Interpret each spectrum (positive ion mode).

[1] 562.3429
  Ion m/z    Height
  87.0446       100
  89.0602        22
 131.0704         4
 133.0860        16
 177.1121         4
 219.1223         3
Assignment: Ion C24H52NO13+, likely [M+NH4]+ of C24H48O13; structure open. Class: Organooxygen compounds. Estimated probability 1.00. Eluted at 5.1 min.
Ranked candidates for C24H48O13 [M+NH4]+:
- CC(=O)OCCOCCOCCOCCOCCOCCOCCOCCOCCOCCOCCO (in silico) 0.22
- none of these 0.78
Assigned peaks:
- 177.1121 = C8H17O4+
- 133.0860 = C6H13O3+
- 89.0602 = C4H9O2+
- 87.0446 = C4H7O2+

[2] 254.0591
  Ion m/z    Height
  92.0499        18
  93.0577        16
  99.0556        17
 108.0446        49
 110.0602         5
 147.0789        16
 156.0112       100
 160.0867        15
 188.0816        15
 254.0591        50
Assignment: Ion C10H12N3O3S+, likely [M+H]+ of C10H11N3O3S; structure open. Class: Benzene and substituted derivatives. Estimated probability 1.00. Eluted at 5.2 min.
Assigned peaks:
- 254.0591 = precursor
- 188.0816 = C10H10N3O+
- 160.0867 = C9H10N3+
- 156.0112 = C6H6NO2S+
- 147.0789 = C8H9N3+•
- 110.0602 = C6H8NO+
- 108.0446 = C6H6NO+
- 99.0556 = C4H7N2O+
- 93.0577 = C6H7N+•
- 92.0499 = C6H6N+

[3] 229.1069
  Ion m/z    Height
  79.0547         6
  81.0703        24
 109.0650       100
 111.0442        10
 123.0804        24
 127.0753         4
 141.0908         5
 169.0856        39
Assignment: Ion C11H17O5+, likely [M+H]+ of C11H16O5; structure open. Estimated probability 0.95. Eluted at 5.2 min.
Assigned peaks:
- 169.0856 = C9H13O3+
- 141.0908 = C8H13O2+
- 127.0753 = C7H11O2+
- 111.0442 = C6H7O2+
- 109.0650 = C7H9O+
- 81.0703 = C6H9+
- 79.0547 = C6H7+

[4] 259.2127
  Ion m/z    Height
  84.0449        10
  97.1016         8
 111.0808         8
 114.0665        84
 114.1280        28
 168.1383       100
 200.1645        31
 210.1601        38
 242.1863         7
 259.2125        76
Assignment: Ion formula probably C12H27N4O2+. Estimated probability 0.75. Eluted at 5.2 min.
Assigned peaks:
- 259.2125 = precursor
- 242.1863 = C12H24N3O2+
- 210.1601 = C11H20N3O+
- 200.1645 = C11H22NO2+
- 168.1383 = C10H18NO+
- 114.1280 = C7H16N+
- 114.0665 = C4H8N3O+
- 111.0808 = C7H11O+
- 97.1016 = C7H13+
- 84.0449 = C4H6NO+

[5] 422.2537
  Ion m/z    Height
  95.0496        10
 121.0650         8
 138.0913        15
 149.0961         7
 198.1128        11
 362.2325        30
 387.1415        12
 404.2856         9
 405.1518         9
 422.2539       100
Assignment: Composition C23H36NO6+; not identified further. Estimated probability 0.97. Eluted at 5.2 min.
Assigned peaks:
- 422.2539 = precursor
- 362.2325 = C21H32NO4+
- 198.1128 = C10H16NO3+
- 149.0961 = C10H13O+
- 138.0913 = C8H12NO+
- 121.0650 = C8H9O+
- 95.0496 = C6H7O+

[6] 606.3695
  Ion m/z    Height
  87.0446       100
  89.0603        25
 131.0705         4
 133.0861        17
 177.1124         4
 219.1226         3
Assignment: Ion C26H56NO14+, likely [M+NH4]+ of C26H52O14; structure open. Class: Carboxylic acids and derivatives. Estimated probability 1.00. Eluted at 5.3 min.
Ranked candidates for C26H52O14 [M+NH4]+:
- CC(=O)OCCOCCOCCOCCOCCOCCOCCOCCOCCOCCOCCOCCO (in silico) 0.23
- none of these 0.77
Assigned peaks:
- 177.1124 = C8H17O4+
- 133.0861 = C6H13O3+
- 131.0705 = C6H11O3+
- 89.0603 = C4H9O2+
- 87.0446 = C4H7O2+

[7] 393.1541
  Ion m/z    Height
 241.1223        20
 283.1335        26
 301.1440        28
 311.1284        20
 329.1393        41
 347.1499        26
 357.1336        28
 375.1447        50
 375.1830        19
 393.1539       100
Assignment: Composition C20H25O8+; not identified further. Estimated probability 1.00. Eluted at 5.3 min.
Assigned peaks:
- 393.1539 = precursor
- 375.1447 = C20H23O7+
- 357.1336 = C20H21O6+
- 347.1499 = C19H23O6+
- 329.1393 = C19H21O5+
- 311.1284 = C19H19O4+
- 301.1440 = C18H21O4+
- 283.1335 = C18H19O3+
- 241.1223 = C16H17O2+

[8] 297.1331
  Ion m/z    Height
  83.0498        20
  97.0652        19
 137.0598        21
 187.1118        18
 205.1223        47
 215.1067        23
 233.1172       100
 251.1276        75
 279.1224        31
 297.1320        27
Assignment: Ion C15H21O6+, likely [M+H]+ of C15H20O6; structure open. Estimated probability 0.99. Eluted at 5.3 min.
Assigned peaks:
- 297.1320 = precursor
- 251.1276 = C14H19O4+
- 233.1172 = C14H17O3+
- 215.1067 = C14H15O2+
- 205.1223 = C13H17O2+
- 187.1118 = C13H15O+
- 137.0598 = C8H9O2+
- 97.0652 = C6H9O+
- 83.0498 = C5H7O+

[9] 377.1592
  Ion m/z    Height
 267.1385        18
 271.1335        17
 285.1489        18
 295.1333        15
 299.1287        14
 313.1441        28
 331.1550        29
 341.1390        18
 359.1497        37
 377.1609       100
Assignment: Composition C20H25O7+; not identified further. Estimated probability 1.00. Eluted at 5.3 min.
Assigned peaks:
- 377.1609 = precursor
- 359.1497 = C20H23O6+
- 341.1390 = C20H21O5+
- 331.1550 = C19H23O5+
- 313.1441 = C19H21O4+
- 299.1287 = C18H19O4+
- 295.1333 = C19H19O3+
- 285.1489 = C18H21O3+
- 271.1335 = C17H19O3+
- 267.1385 = C18H19O2+

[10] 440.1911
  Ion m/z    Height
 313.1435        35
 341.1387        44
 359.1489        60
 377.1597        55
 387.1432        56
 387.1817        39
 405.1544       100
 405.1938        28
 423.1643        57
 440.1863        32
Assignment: Ion C21H30NO9+, likely [M+NH4]+ of C21H26O9; structure open. Estimated probability 0.95. Eluted at 5.4 min.
Assigned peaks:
- 405.1544 = C21H25O8+
- 377.1597 = C20H25O7+
- 359.1489 = C20H23O6+
- 341.1387 = C20H21O5+
- 313.1435 = C19H21O4+

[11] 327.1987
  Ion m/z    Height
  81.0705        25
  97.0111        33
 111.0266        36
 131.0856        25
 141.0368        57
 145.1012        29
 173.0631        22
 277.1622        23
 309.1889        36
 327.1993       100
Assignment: Composition C18H31O3S+; not identified further. Estimated probability 0.95. Eluted at 5.4 min.
Assigned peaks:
- 327.1993 = precursor
- 309.1889 = C18H29O2S+
- 277.1622 = C17H25OS+
- 173.0631 = C8H13O2S+
- 145.1012 = C11H13+
- 141.0368 = C7H9OS+
- 131.0856 = C10H11+
- 111.0266 = C6H7S+
- 97.0111 = C5H5S+
- 81.0705 = C6H9+

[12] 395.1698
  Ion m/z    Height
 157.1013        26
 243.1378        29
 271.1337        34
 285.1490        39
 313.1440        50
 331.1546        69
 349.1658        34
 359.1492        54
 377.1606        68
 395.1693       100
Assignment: Composition C20H27O8+; not identified further. Class: Prenol lipids. Estimated probability 1.00. Eluted at 5.4 min.
Assigned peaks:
- 395.1693 = precursor
- 377.1606 = C20H25O7+
- 359.1492 = C20H23O6+
- 349.1658 = C19H25O6+
- 331.1546 = C19H23O5+
- 313.1440 = C19H21O4+
- 285.1490 = C18H21O3+
- 271.1337 = C17H19O3+
- 243.1378 = C16H19O2+
- 157.1013 = C12H13+

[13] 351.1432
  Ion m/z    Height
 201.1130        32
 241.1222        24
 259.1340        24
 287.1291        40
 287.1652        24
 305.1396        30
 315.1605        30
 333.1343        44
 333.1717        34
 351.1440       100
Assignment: Composition C18H23O7+; not identified further. Estimated probability 1.00. Eluted at 5.5 min.
Assigned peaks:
- 351.1440 = precursor
- 333.1343 = C18H21O6+
- 305.1396 = C17H21O5+
- 287.1291 = C17H19O4+
- 259.1340 = C16H19O3+
- 241.1222 = C16H17O2+
- 201.1130 = C10H17O4+

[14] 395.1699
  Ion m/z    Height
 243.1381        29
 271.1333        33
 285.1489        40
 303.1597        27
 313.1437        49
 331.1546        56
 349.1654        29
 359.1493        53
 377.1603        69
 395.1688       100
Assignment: Unassigned. Eluted at 5.5 min.

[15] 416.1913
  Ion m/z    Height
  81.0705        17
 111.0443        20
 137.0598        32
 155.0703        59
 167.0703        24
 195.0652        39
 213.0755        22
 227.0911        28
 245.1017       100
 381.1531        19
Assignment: Ion C19H30NO9+, likely [M+NH4]+ of C19H26O9; structure open. Estimated probability 0.99. Eluted at 5.5 min.
Assigned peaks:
- 245.1017 = C11H17O6+
- 227.0911 = C11H15O5+
- 213.0755 = C10H13O5+
- 195.0652 = C10H11O4+
- 167.0703 = C9H11O3+
- 155.0703 = C8H11O3+
- 137.0598 = C8H9O2+
- 111.0443 = C6H7O2+
- 81.0705 = C6H9+

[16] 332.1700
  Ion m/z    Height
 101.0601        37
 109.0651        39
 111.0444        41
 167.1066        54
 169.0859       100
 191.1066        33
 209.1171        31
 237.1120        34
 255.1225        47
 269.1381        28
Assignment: Ion C15H26NO7+, likely [M+NH4]+ of C15H22O7; structure open. Estimated probability 0.93. Eluted at 5.6 min.
Assigned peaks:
- 255.1225 = C13H19O5+
- 237.1120 = C13H17O4+
- 209.1171 = C12H17O3+
- 191.1066 = C12H15O2+
- 169.0859 = C9H13O3+
- 167.1066 = C10H15O2+
- 111.0444 = C6H7O2+
- 109.0651 = C7H9O+
- 101.0601 = C5H9O2+

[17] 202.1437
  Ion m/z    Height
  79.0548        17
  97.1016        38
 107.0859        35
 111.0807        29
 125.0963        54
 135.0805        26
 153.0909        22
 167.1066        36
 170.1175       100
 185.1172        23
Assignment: Composition C10H20NO3+; not identified further. Estimated probability 1.00. Eluted at 5.6 min.
Assigned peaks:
- 185.1172 = C10H17O3+
- 170.1175 = C9H16NO2+
- 167.1066 = C10H15O2+
- 153.0909 = C9H13O2+
- 135.0805 = C9H11O+
- 125.0963 = C8H13O+
- 111.0807 = C7H11O+
- 107.0859 = C8H11+
- 97.1016 = C7H13+
- 79.0548 = C6H7+

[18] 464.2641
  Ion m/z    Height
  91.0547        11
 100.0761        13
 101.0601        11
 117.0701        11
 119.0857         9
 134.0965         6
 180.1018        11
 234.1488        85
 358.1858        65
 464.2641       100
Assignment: Composition C25H38NO7+; not identified further. Estimated probability 0.93. Eluted at 5.6 min.
Assigned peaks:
- 464.2641 = precursor
- 234.1488 = C14H20NO2+
- 180.1018 = C10H14NO2+
- 134.0965 = C9H12N+
- 119.0857 = C9H11+
- 117.0701 = C9H9+
- 101.0601 = C5H9O2+
- 100.0761 = C5H10NO+
- 91.0547 = C7H7+

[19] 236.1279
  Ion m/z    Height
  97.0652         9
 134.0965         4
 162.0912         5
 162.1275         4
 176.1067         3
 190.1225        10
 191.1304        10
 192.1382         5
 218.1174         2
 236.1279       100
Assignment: Composition C13H18NO3+; not identified further. Estimated probability 1.00. Eluted at 5.6 min.
Assigned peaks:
- 236.1279 = precursor
- 218.1174 = C13H16NO2+
- 192.1382 = C12H18NO+
- 191.1304 = C12H17NO+•
- 190.1225 = C12H16NO+
- 176.1067 = C11H14NO+
- 162.1275 = C11H16N+
- 162.0912 = C10H12NO+
- 134.0965 = C9H12N+
- 97.0652 = C6H9O+

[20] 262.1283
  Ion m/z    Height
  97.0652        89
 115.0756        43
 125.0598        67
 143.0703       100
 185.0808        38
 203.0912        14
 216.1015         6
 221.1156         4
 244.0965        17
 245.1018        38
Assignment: Composition C11H20NO6+; not identified further. Estimated probability 1.00. Eluted at 5.6 min.
Assigned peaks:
- 245.1018 = C11H17O6+
- 203.0912 = C9H15O5+
- 185.0808 = C9H13O4+
- 143.0703 = C7H11O3+
- 125.0598 = C7H9O2+
- 115.0756 = C6H11O2+
- 97.0652 = C6H9O+

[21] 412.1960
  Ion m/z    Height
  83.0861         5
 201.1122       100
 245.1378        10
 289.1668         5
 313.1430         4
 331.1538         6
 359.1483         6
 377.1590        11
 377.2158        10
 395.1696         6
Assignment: Ion C20H30NO8+, likely [M+NH4]+ of C20H26O8; structure open. Estimated probability 0.94. Eluted at 5.7 min.
Assigned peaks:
- 201.1122 = C10H17O4+
- 83.0861 = C6H11+

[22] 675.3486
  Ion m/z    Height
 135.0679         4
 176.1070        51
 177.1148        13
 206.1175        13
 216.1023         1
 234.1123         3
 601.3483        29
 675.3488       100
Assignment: No confident match or formula. Eluted at 5.7 min.

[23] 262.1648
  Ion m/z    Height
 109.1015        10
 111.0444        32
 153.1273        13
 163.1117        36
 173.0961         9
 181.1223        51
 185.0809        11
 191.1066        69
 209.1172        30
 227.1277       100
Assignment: Ion C12H24NO5+, likely [M+NH4]+ of C12H20O5; structure open. Estimated probability 0.97. Eluted at 5.8 min.
Ranked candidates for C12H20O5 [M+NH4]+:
- 4-Oxododecanedioic acid, O=C(O)CCCCCCCC(=O)CCC(=O)O 0.30
- 6-Oxododecanedioic acid, O=C(O)CCCCCC(=O)CCCCC(=O)O 0.04
- none of these 0.66
Assigned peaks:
- 227.1277 = C12H19O4+
- 209.1172 = C12H17O3+
- 191.1066 = C12H15O2+
- 185.0809 = C9H13O4+
- 181.1223 = C11H17O2+
- 173.0961 = C12H13O+
- 163.1117 = C11H15O+
- 153.1273 = C10H17O+
- 111.0444 = C6H7O2+
- 109.1015 = C8H13+

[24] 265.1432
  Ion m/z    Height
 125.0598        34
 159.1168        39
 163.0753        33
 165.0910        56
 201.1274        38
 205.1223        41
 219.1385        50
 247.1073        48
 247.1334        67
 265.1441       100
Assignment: Composition C15H21O4+; not identified further. Estimated probability 1.00. Eluted at 5.8 min.
Ranked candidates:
- CC(C(=O)O)=C1CCC2(C)CCC(=O)C(C)C2C1=O as [M+H]+ 0.10
- artemisinin, CC1CCC2C(C)C(=O)OC3OC4(C)CCC1C32OO4 as [M+H-H2O]+ 0.04
- none of these 0.86
Assigned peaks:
- 265.1441 = precursor
- 247.1334 = C15H19O3+
- 219.1385 = C14H19O2+
- 205.1223 = C13H17O2+
- 201.1274 = C14H17O+
- 165.0910 = C10H13O2+
- 163.0753 = C10H11O2+
- 159.1168 = C12H15+
- 125.0598 = C7H9O2+

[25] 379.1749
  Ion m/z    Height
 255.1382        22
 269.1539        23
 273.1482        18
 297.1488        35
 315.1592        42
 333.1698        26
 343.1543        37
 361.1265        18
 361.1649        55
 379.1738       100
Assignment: No annotation. Eluted at 5.9 min.

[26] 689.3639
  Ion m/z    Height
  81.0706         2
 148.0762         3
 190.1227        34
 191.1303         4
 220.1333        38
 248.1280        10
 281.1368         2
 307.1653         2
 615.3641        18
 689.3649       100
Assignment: Unknown. Eluted at 5.9 min.

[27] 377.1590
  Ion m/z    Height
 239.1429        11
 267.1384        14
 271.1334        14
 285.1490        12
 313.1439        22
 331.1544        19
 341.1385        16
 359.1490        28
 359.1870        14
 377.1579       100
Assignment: Unknown. Eluted at 6.0 min.

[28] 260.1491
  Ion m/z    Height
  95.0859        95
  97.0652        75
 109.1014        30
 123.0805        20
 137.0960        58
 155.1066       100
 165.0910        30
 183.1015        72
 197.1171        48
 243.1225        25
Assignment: Ion C12H22NO5+, likely [M+NH4]+ of C12H18O5; structure open. Estimated probability 0.99. Eluted at 6.0 min.
Assigned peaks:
- 243.1225 = C12H19O5+
- 197.1171 = C11H17O3+
- 183.1015 = C10H15O3+
- 165.0910 = C10H13O2+
- 155.1066 = C9H15O2+
- 137.0960 = C9H13O+
- 109.1014 = C8H13+
- 97.0652 = C6H9O+
- 95.0859 = C7H11+

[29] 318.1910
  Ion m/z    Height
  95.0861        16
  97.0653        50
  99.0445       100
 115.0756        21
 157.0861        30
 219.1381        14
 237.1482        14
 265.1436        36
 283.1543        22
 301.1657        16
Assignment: Composition C15H28NO6+; not identified further. Estimated probability 1.00. Eluted at 6.1 min.
Assigned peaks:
- 301.1657 = C15H25O6+
- 283.1543 = C15H23O5+
- 265.1436 = C15H21O4+
- 237.1482 = C14H21O3+
- 219.1381 = C14H19O2+
- 157.0861 = C8H13O3+
- 115.0756 = C6H11O2+
- 99.0445 = C5H7O2+
- 97.0653 = C6H9O+
- 95.0861 = C7H11+

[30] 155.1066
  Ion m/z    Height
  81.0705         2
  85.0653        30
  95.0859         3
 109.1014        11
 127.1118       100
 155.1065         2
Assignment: Composition C9H15O2+; not identified further. Estimated probability 1.00. Eluted at 6.1 min.
Assigned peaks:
- 155.1065 = precursor
- 127.1118 = C8H15O+
- 109.1014 = C8H13+
- 85.0653 = C5H9O+

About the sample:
Source given for the study: environmental samples
Acquired on: Q Exactive
Treatment: xenobiotic mix spike
Time: 20 h
Dose: 100 ng
Storage ph: 2
Material: seawater extracted on PPL resin
Setting: coastal seawater pier
Title: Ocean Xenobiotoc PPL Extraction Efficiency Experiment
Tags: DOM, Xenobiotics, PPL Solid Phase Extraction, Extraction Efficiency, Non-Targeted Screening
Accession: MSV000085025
